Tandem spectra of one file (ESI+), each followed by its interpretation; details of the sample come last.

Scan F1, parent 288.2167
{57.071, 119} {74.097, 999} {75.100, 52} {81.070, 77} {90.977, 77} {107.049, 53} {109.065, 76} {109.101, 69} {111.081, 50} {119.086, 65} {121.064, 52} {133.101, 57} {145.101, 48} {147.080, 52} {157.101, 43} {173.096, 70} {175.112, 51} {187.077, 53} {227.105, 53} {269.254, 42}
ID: The ion is C15H30NO4+. Confidence 0.97. tR 1.9 min.
Assigned peaks: 175.112: C12H15O+ (C3H15NO3 lost) | 147.080: C10H11O+ (C5H19NO3 lost) | 121.064: C8H9O+ (C7H21NO3 lost) | 119.086: C9H11+ (C6H19NO4 lost) | 111.081: C7H11O+ (C8H19NO3 lost) | 109.101: C8H13+ (C7H17NO4 lost) | 109.065: C7H9O+ (C8H21NO3 lost) | 107.049: C7H7O+ (C8H23NO3 lost) | 81.070: C6H9+ | 57.071: C4H9+

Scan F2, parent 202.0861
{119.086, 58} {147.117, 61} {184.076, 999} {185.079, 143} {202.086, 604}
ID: Level 4: C12H11NO2 | [M+H]+. tR 2.0 min.
Assigned peaks: 202.086: precursor | 184.076: C12H10NO+ (H2O lost) | 119.086: C9H11+ (C3HNO2 lost)

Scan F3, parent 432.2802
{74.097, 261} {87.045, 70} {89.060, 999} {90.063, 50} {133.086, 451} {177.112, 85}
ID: The ion is C18H42NO10+. Likely class: Organooxygen compounds. Confidence 1.00. tR 2.1 min.
Assigned peaks: 177.112: C8H17O4+ | 89.060: C4H9O2+ | 87.045: C4H7O2+

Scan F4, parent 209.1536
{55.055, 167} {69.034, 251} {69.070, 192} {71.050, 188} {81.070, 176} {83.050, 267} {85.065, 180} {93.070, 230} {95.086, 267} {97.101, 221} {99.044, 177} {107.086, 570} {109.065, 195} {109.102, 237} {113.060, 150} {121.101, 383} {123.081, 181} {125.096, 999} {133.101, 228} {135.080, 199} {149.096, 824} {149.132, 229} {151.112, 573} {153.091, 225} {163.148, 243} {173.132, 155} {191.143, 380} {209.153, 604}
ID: The ion is C13H21O2+. Confidence 1.00. tR 2.3 min.
Assigned peaks: 209.153: precursor | 191.143: C13H19O+ (H2O lost) | 163.148: C12H19+ (CH2O2 lost) | 153.091: C9H13O2+ (C4H8 lost) | 151.112: C10H15O+ (C3H6O lost) | 149.132: C11H17+ (C2H4O2 lost) | 135.080: C9H11O+ (C4H10O lost) | 125.096: C8H13O+ (C5H8O lost) | 123.081: C8H11O+ (C5H10O lost) | 113.060: C6H9O2+ (C7H12 lost) | 109.102: C8H13+ (C5H8O2 lost) | 109.065: C7H9O+ (C6H12O lost) | 107.086: C8H11+ (C5H10O2 lost) | 99.044: C5H7O2+ (C8H14 lost) | 97.101: C7H13+ (C6H8O2 lost) | 95.086: C7H11+ (C6H10O2 lost) | 93.070: C7H9+ (C6H12O2 lost) | 85.065: C5H9O+ (C8H12O lost) | 83.050: C5H7O+ (C8H14O lost) | 81.070: C6H9+ (C7H12O2 lost) | 71.050: C4H7O+ (C9H14O lost) | 69.070: C5H9+ (C8H12O2 lost) | 69.034: C4H5O+ (C9H16O lost) | 55.055: C4H7+ (C9H14O2 lost)

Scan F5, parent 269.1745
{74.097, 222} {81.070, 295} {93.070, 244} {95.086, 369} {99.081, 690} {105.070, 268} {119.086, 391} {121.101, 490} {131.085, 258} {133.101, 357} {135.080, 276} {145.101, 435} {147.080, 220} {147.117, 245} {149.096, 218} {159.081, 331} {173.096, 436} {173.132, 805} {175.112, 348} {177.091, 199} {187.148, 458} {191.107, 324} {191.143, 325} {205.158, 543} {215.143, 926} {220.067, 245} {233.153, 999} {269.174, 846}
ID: Likely formula C15H24O4 ([M+H]+, ion C15H25O4+). Confidence 0.91. tR 2.4 min.
Assigned peaks: 269.174: precursor | 233.153: C15H21O2+ (2 H2O lost) | 215.143: C15H19O+ (3 H2O lost) | 205.158: C14H21O+ (CH2O2 + H2O lost) | 191.143: C13H19O+ (C2H6O3 lost) | 191.107: C12H15O2+ (C3H10O2 lost) | 187.148: C14H19+ (CH6O4 lost) | 175.112: C12H15O+ (C3H10O3 lost) | 173.096: C12H13O+ (C3H12O3 lost) | 147.080: C10H11O+ (C5H14O3 lost) | 135.080: C9H11O+ (C6H14O3 lost) | 119.086: C9H11+ (C6H14O4 lost) | 105.070: C8H9+ (C7H16O4 lost) | 99.081: C6H11O+ (C9H14O3 lost) | 95.086: C7H11+ (C8H14O4 lost) | 93.070: C7H9+ (C8H16O4 lost) | 81.070: C6H9+ (C9H16O4 lost)

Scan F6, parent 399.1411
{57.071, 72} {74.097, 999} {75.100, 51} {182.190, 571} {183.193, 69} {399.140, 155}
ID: Unassigned. tR 2.6 min.

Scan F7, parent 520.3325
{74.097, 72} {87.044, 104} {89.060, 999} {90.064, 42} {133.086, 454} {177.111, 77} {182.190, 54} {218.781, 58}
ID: The ion is C22H50NO12+. Likely class: Organooxygen compounds. Confidence 0.98. tR 2.6 min.
Assigned peaks: 182.190: C12H24N+ | 177.111: C8H17O4+ | 89.060: C4H9O2+ | 87.044: C4H7O2+

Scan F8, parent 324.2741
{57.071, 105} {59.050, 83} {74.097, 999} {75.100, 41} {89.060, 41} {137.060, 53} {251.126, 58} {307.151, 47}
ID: Unassigned. tR 2.6 min.

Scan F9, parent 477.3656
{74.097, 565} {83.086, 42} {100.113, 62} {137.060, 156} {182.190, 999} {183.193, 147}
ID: Unassigned. tR 2.7 min.

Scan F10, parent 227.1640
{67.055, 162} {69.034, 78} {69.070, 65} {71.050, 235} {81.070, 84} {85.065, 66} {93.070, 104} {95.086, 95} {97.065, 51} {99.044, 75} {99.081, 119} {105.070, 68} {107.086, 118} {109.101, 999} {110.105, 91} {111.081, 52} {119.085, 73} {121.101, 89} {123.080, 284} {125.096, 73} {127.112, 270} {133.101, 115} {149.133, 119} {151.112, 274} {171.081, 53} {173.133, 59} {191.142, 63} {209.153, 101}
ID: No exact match. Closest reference: 6-[(2Z)-pent-2-en-1-yl]oxan-2-one, CCC=CCC1CCCC(=O)O1 ([M+H]+ 169.1223), shifted by +58.0419 (+C3H6O). Formula C13H22O3, [M+H]+. Treat the relationship as a lead only. tR 2.8 min.
Assigned peaks: 191.142: C13H19O+ (2 H2O lost) | 151.112: C10H15O+ (C3H8O2 lost) | 127.112: C8H15O+ (C5H8O2 lost) | 125.096: C8H13O+ (C5H10O2 lost) | 123.080: C8H11O+ (C5H12O2 lost) | 111.081: C7H11O+ (C6H12O2 lost) | 109.101: C8H13+ (C5H10O3 lost) | 107.086: C8H11+ (C5H12O3 lost) | 105.070: C8H9+ (C5H14O3 lost) | 99.044: C5H7O2+ (C8H16O lost) | 97.065: C6H9O+ (C7H14O2 lost) | 95.086: C7H11+ (C6H12O3 lost) | 93.070: C7H9+ (C6H14O3 lost) | 85.065: C5H9O+ (C8H14O2 lost) | 81.070: C6H9+ (C7H14O3 lost) | 71.050: C4H7O+ (C9H16O2 lost) | 69.070: C5H9+ (C8H14O3 lost) | 69.034: C4H5O+ (C9H18O2 lost) | 67.055: C5H7+ (C8H16O3 lost)

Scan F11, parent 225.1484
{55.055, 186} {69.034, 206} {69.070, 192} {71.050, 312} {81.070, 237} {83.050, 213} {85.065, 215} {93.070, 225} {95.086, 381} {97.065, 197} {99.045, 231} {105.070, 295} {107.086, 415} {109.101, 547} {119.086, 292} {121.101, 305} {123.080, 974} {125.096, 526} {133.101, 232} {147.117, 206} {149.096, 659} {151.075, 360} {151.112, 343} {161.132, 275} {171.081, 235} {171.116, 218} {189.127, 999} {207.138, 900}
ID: Likely formula C13H20O3 ([M+H]+, ion C13H21O3+). Confidence 0.91. tR 2.8 min.
Assigned peaks: 207.138: C13H19O2+ (H2O lost) | 189.127: C13H17O+ (2 H2O lost) | 161.132: C12H17+ (CH2O2 + H2O lost) | 151.112: C10H15O+ (C3H6O2 lost) | 151.075: C9H11O2+ (C4H10O lost) | 125.096: C8H13O+ (C5H8O2 lost) | 123.080: C8H11O+ (C5H10O2 lost) | 119.086: C9H11+ (C4H10O3 lost) | 109.101: C8H13+ (C5H8O3 lost) | 107.086: C8H11+ (C5H10O3 lost) | 105.070: C8H9+ (C5H12O3 lost) | 99.045: C5H7O2+ (C8H14O lost) | 97.065: C6H9O+ (C7H12O2 lost) | 95.086: C7H11+ (C6H10O3 lost) | 93.070: C7H9+ (C6H12O3 lost) | 85.065: C5H9O+ (C8H12O2 lost) | 83.050: C5H7O+ (C8H14O2 lost) | 81.070: C6H9+ (C7H12O3 lost) | 71.050: C4H7O+ (C9H14O2 lost) | 69.070: C5H9+ (C8H12O3 lost) | 69.034: C4H5O+ (C9H16O2 lost) | 55.055: C4H7+ (C9H14O3 lost)

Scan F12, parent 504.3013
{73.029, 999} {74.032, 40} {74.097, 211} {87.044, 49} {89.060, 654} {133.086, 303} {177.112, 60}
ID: The ion is C21H46NO12+. Likely class: Carboxylic acids and derivatives. Confidence 0.97. tR 2.9 min.
Assigned peaks: 177.112: C8H17O4+ | 89.060: C4H9O2+ | 87.044: C4H7O2+ | 73.029: C3H5O2+

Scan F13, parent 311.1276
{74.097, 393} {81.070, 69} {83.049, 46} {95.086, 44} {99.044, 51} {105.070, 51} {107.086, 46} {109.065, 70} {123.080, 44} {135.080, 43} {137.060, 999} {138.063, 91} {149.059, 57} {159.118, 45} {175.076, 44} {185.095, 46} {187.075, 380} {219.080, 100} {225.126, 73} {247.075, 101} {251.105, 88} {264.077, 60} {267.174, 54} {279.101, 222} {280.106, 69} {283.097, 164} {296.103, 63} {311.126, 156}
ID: The ion is C19H19O4+. Confidence 0.96. tR 3.0 min.
Assigned peaks: 311.126: precursor | 283.097: C17H15O4+ (C2H4 lost) | 279.101: C18H15O3+ (CH4O lost) | 247.075: C17H11O2+ (C2H8O2 lost) | 219.080: C16H11O+ (C3H8O3 lost) | 187.075: C12H11O2+ (C7H8O2 lost) | 185.095: C13H13O+ (C6H6O3 lost) | 175.076: C11H11O2+ (C8H8O2 lost) | 149.059: C9H9O2+ (C10H10O2 lost) | 137.060: C8H9O2+ (C11H10O2 lost) | 135.080: C9H11O+ (C10H8O3 lost) | 123.080: C8H11O+ (C11H8O3 lost) | 109.065: C7H9O+ | 107.086: C8H11+ | 105.070: C8H9+ | 99.044: C5H7O2+ | 95.086: C7H11+ | 83.049: C5H7O+ | 81.070: C6H9+

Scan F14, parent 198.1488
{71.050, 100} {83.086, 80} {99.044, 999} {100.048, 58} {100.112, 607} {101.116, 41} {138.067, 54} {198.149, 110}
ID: The ion is C11H20NO2+. Confidence 1.00. tR 3.0 min.
Assigned peaks: 198.149: precursor | 100.112: C6H14N+ (C5H6O2 lost) | 99.044: C5H7O2+ (C6H13N lost) | 83.086: C6H11+ (C5H9NO2 lost) | 71.050: C4H7O+ (C7H13NO lost)

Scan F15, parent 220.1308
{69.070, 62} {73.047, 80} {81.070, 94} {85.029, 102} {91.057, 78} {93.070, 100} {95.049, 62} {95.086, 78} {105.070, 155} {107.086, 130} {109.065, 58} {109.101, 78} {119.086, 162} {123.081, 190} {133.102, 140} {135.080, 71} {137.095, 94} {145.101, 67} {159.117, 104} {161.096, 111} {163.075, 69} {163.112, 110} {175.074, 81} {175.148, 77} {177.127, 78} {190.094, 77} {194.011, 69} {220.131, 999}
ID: The ion is C11H19NNaO2+. This ion alone may not settle the call. Confidence 0.95. tR 3.0 min.
Assigned peaks: 220.131: precursor | 175.074: C9H12NaO2+ (C2H7N lost) | 163.112: C11H15O+ (H4NNaO lost) | 161.096: C11H13O+ (H6NNaO lost) | 137.095: C9H13O+ (C2H6NNaO lost) | 135.080: C9H11O+ (C2H8NNaO lost) | 123.081: C8H11O+ (C3H8NNaO lost) | 119.086: C9H11+ (C2H8NNaO2 lost) | 109.101: C8H13+ (C3H6NNaO2 lost) | 109.065: C7H9O+ (C4H10NNaO lost) | 107.086: C8H11+ (C3H8NNaO2 lost) | 105.070: C8H9+ (C3H10NNaO2 lost) | 95.086: C7H11+ (C4H8NNaO2 lost) | 95.049: C6H7O+ (C5H12NNaO lost) | 93.070: C7H9+ (C4H10NNaO2 lost) | 85.029: C4H5O2+ (C7H14NNa lost) | 81.070: C6H9+ (C5H10NNaO2 lost) | 69.070: C5H9+ (C6H10NNaO2 lost)

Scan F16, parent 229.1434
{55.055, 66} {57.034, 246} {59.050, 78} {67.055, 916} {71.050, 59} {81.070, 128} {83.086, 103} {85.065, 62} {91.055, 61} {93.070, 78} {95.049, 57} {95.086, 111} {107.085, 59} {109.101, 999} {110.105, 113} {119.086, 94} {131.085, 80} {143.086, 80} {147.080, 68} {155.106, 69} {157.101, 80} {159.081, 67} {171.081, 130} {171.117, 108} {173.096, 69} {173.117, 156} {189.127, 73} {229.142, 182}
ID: Likely formula C12H20O4 ([M+H]+, ion C12H21O4+). Confidence 0.92. tR 3.0 min.
Assigned peaks: 229.142: precursor | 159.081: C11H11O+ (CH10O3 lost) | 155.106: C9H15O2+ (C3H6O2 lost) | 147.080: C10H11O+ (C2H10O3 lost) | 143.086: C11H11+ (CH10O4 lost) | 119.086: C9H11+ (C3H10O4 lost) | 109.101: C8H13+ (C4H8O4 lost) | 107.085: C8H11+ (C4H10O4 lost) | 95.086: C7H11+ (C5H10O4 lost) | 95.049: C6H7O+ (C6H14O3 lost) | 93.070: C7H9+ (C5H12O4 lost) | 91.055: C7H7+ (C5H14O4 lost) | 85.065: C5H9O+ (C7H12O3 lost) | 83.086: C6H11+ (C6H10O4 lost) | 81.070: C6H9+ (C6H12O4 lost) | 71.050: C4H7O+ (C8H14O3 lost) | 67.055: C5H7+ (C7H14O4 lost) | 59.050: C3H7O+ (C9H14O3 lost) | 57.034: C3H5O+ (C9H16O3 lost) | 55.055: C4H7+ (C8H14O4 lost)

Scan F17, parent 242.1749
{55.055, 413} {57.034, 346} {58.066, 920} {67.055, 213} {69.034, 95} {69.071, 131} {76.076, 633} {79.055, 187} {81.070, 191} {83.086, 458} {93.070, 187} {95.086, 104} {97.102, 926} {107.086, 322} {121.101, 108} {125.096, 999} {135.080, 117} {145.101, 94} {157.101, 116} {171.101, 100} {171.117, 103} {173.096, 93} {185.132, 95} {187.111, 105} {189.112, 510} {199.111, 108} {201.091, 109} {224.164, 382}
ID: The ion is C13H24NO3+. Confidence 0.92. tR 3.2 min.
Assigned peaks: 224.164: C13H22NO2+ (H2O lost) | 125.096: C8H13O+ (C5H11NO2 lost) | 107.086: C8H11+ (C5H13NO3 lost) | 97.102: C7H13+ (C6H11NO3 lost) | 95.086: C7H11+ (C6H13NO3 lost) | 93.070: C7H9+ (C6H15NO3 lost) | 83.086: C6H11+ (C7H13NO3 lost) | 81.070: C6H9+ (C7H15NO3 lost) | 79.055: C6H7+ (C7H17NO3 lost) | 76.076: C3H10NO+ (C10H14O2 lost) | 69.071: C5H9+ (C8H15NO3 lost) | 69.034: C4H5O+ (C9H19NO2 lost) | 67.055: C5H7+ (C8H17NO3 lost) | 58.066: C3H8N+ (C10H16O3 lost) | 57.034: C3H5O+ (C10H19NO2 lost) | 55.055: C4H7+ (C9H17NO3 lost)
Chance of each structure: 10-(cyclopropylamino)-10-oxodecanoic acid, O=C(O)CCCCCCCCC(=O)NC1CC1 as [M+H]+: 0.12 | O=C(O)CCCCCCCCC(=O)NCCCO as [M+H-H2O]+ (in silico): 0.04 | something else: 0.84

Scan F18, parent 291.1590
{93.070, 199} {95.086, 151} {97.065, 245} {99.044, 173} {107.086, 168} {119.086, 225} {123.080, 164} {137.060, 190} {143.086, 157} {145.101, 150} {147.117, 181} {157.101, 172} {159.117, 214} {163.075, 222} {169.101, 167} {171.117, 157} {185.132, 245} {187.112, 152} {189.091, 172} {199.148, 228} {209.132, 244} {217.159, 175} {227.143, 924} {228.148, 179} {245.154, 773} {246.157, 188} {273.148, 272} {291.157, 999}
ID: Unassigned. tR 3.2 min.

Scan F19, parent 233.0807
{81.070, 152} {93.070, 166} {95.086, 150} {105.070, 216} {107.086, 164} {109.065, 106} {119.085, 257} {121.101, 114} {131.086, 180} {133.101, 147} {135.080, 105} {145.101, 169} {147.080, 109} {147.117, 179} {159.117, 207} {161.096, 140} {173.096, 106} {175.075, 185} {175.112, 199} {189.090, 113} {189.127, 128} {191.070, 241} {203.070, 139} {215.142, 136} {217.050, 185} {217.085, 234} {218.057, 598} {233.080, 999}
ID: The ion is C13H13O4+. Confidence 1.00. tR 3.2 min.
Assigned peaks: 233.080: precursor | 218.057: C12H10O4+• | 217.050: C12H9O4+ (CH4 lost) | 203.070: C12H11O3+ (CH2O lost) | 191.070: C11H11O3+ (C2H2O lost) | 175.075: C11H11O2+ (C2H2O2 lost) | 161.096: C11H13O+ (C2O3 lost) | 147.080: C10H11O+ (C3H2O3 lost) | 135.080: C9H11O+ (C4H2O3 lost) | 119.085: C9H11+ (C4H2O4 lost) | 109.065: C7H9O+ (C6H4O3 lost) | 105.070: C8H9+ (C5H4O4 lost) | 93.070: C7H9+ (C6H4O4 lost) | 81.070: C6H9+ (C7H4O4 lost)
Chance of each structure for C13H14O5 [M+H-H2O]+: Citrinin, CC1=C2C(=COC(C)C2C)C(=O)C(C(=O)O)=C1O: 0.30 | something else: 0.70

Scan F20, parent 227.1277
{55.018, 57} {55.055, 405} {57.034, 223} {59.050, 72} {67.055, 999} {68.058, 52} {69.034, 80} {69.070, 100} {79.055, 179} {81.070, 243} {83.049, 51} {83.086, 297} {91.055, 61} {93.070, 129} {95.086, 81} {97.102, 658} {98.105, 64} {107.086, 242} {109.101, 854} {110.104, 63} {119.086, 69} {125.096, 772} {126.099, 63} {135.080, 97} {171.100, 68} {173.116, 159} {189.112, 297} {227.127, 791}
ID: The ion is C12H19O4+. Confidence 0.99. tR 3.2 min.
Assigned peaks: 227.127: precursor | 189.112: C9H17O4+ (C3H2 lost) | 135.080: C9H11O+ (C3H8O3 lost) | 125.096: C8H13O+ (C4H6O3 lost) | 119.086: C9H11+ (C3H8O4 lost) | 109.101: C8H13+ (C4H6O4 lost) | 107.086: C8H11+ (C4H8O4 lost) | 97.102: C7H13+ (C5H6O4 lost) | 95.086: C7H11+ (C5H8O4 lost) | 93.070: C7H9+ (C5H10O4 lost) | 91.055: C7H7+ (C5H12O4 lost) | 83.086: C6H11+ (C6H8O4 lost) | 83.049: C5H7O+ (C7H12O3 lost) | 81.070: C6H9+ (C6H10O4 lost) | 79.055: C6H7+ (C6H12O4 lost) | 69.070: C5H9+ (C7H10O4 lost) | 69.034: C4H5O+ (C8H14O3 lost) | 67.055: C5H7+ (C7H12O4 lost) | 59.050: C3H7O+ (C9H12O3 lost) | 57.034: C3H5O+ (C9H14O3 lost) | 55.055: C4H7+ (C8H12O4 lost) | 55.018: C3H3O+ (C9H16O3 lost)

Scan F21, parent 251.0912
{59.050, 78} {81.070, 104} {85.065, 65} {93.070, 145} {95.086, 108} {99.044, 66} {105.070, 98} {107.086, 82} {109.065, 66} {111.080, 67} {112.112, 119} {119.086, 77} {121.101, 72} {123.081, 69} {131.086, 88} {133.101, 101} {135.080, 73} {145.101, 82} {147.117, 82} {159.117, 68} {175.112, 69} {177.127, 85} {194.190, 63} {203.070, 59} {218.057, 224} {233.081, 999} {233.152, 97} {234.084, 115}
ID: Likely formula C13H14O5 ([M+H]+, ion C13H15O5+). Confidence 0.98. tR 3.2 min.
Assigned peaks: 233.081: C13H13O4+ (H2O lost) | 218.057: C12H10O4+• | 203.070: C12H11O3+ (CH4O2 lost) | 135.080: C9H11O+ (C4H4O4 lost) | 123.081: C8H11O+ (C5H4O4 lost) | 119.086: C9H11+ (C4H4O5 lost) | 111.080: C7H11O+ (C6H4O4 lost) | 109.065: C7H9O+ (C6H6O4 lost) | 107.086: C8H11+ (C5H4O5 lost) | 105.070: C8H9+ (C5H6O5 lost) | 99.044: C5H7O2+ (C8H8O3 lost) | 95.086: C7H11+ (C6H4O5 lost) | 93.070: C7H9+ (C6H6O5 lost) | 85.065: C5H9O+ (C8H6O4 lost) | 81.070: C6H9+ (C7H6O5 lost) | 59.050: C3H7O+ (C10H8O4 lost)

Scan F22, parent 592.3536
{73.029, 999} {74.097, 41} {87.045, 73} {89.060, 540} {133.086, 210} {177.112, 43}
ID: Likely formula C25H50O14 ([M+NH4]+, ion C25H54NO14+). Likely class: Carboxylic acids and derivatives. Confidence 0.97. tR 3.2 min.
Assigned peaks: 177.112: C8H17O4+ | 89.060: C4H9O2+ | 87.045: C4H7O2+ | 73.029: C3H5O2+
Chance of each structure for C25H50O14 [M+NH4]+: O=COCCOCCOCCOCCOCCOCCOCCOCCOCCOCCOCCOCCO (in silico): 0.19 | COC(=O)COCCOCCOCCOCCOCCOCCOCCOCCOCCOCCOCCO: 0.05 | O=C(O)CCOCCOCCOCCOCCOCCOCCOCCOCCOCCOCCOCCO: 0.04 | something else: 0.72

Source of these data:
Source given for the study: environmental samples
Acquired on: Q Exactive HF
Preparation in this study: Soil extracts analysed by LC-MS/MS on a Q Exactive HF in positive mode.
Study design: Non-targeted LC-MS/MS profiling of the soil metabolome from a forest, sampled. The runs are soil samples with blanks and pooled QC; no treatment groups are defined.
Material: forest soil
Method: positive mode LC-MS/MS, Q Exactive HF
Setting: forest
Study: Tuebingen Forest Soil Meta-Metabolome
Keywords: Soil, Meta-Metabolome
